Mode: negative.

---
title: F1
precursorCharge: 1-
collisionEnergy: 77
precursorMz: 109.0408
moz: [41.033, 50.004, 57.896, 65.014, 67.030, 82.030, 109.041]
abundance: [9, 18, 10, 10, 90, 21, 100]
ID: Ion C5H5N2O-, likely [M-H]- of C5H6N2O; structure open. Eluted at 4.4 min.
Peak assignments: 50.004 C3N- loss of C2H5NO; 65.014 C3HN2- loss of C2H4O; 67.030 C3H3N2- loss of C2H2O; 82.030 C4H4NO- loss of HCN; 109.041 C5H5N2O- (precursor)
Chance of each structure for C5H6N2O [M-H]-: N-[(Z)-2-cyanoethenyl]acetamide, CC(=O)NC=CC#N 35%; N-(1-cyanoethenyl)acetamide, C=C(C#N)NC(C)=O 12%; 1-Acetylimidazole, CC(=O)n1ccnc1 4%; something else 49%

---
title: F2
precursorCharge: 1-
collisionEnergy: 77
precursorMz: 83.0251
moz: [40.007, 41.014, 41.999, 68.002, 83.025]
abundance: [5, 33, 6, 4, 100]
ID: Ion C3H3N2O-, likely [M-H]- of C3H4N2O; structure open. Eluted at 4.4 min.
Peak assignments: 41.999 CNO- loss of C2H3N; 68.002 C2N2O-•; 83.025 C3H3N2O- (precursor)
Chance of each structure for C3H4N2O [M-H]-: N-cyanoacetamide, CC(=O)NC#N 43%; something else 57%

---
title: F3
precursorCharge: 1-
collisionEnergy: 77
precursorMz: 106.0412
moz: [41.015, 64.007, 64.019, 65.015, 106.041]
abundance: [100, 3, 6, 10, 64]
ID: The ion is C5H4N3-. Eluted at 4.4 min.
Peak assignments: 64.019 C4H2N- loss of CH2N2; 65.015 C3HN2- loss of C2H3N; 106.041 C5H4N3- (precursor)

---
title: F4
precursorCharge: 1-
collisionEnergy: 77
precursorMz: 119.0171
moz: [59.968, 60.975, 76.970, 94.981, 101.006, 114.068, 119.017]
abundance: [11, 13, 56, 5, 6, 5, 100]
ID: Ion formula probably C4H7O2S-. Eluted at 4.4 min.
Peak assignments: 60.975 CHOS- loss of C3H6O; 76.970 CHO2S- loss of C3H6; 101.006 C4H5OS- loss of H2O; 119.017 C4H7O2S- (precursor)

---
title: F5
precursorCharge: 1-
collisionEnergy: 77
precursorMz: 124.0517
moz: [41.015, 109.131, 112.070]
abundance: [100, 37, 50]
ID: The ion is C5H6N3O-. Eluted at 4.4 min.
Chance of each structure for C5H7N3O [M-H]-: 5-imino-1-methyl-4-methylideneimidazolidin-2-one, C=C1NC(=O)N(C)C1=N 14%; C=C1C=NC(=NO)N1C 4%; 2-(2-amino-1H-imidazol-5-yl)acetaldehyde, Nc1ncc(CC=O)[nH]1 3%; something else 79%

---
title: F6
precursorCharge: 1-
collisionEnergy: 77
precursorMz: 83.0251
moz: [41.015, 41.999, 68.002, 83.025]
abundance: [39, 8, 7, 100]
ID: Ion C3H3N2O-, likely [M-H]- of C3H4N2O; structure open. Eluted at 4.4 min.
Peak assignments: 41.999 CNO- loss of C2H3N; 68.002 C2N2O-•; 83.025 C3H3N2O- (precursor)
Chance of each structure for C3H4N2O [M-H]-: N-cyanoacetamide, CC(=O)NC#N 30%; something else 70%

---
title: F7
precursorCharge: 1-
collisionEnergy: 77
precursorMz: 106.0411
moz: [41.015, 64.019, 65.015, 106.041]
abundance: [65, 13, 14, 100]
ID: Ion C5H4N3-, likely [M-H]- of C5H5N3; structure open. Eluted at 4.3 min.
Peak assignments: 64.019 C4H2N- loss of CH2N2; 65.015 C3HN2- loss of C2H3N; 106.041 C5H4N3- (precursor)
Chance of each structure for C5H5N3 [M-H]-: 5-ethynyl-1H-imidazol-2-amine, C#Cc1cnc(N)[nH]1 11%; CC(CC#N)=NC#N (in silico) 4%; something else 85%

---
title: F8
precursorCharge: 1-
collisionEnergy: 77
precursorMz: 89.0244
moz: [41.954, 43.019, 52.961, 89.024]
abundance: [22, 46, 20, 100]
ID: The ion is C3H5O3-. May be an in-source fragment. Eluted at 4.4 min.
Peak assignments: 43.019 C2H3O- loss of CH2O2; 89.024 C3H5O3- (precursor)

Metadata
Species: Escherichia coli
Mass spectrometer: Thermo Orbitrap Exploris 240
Time: 2 h
Material: bacterial cell pellet
Strain: clinical isolate
Dose: 4x MIC
Project: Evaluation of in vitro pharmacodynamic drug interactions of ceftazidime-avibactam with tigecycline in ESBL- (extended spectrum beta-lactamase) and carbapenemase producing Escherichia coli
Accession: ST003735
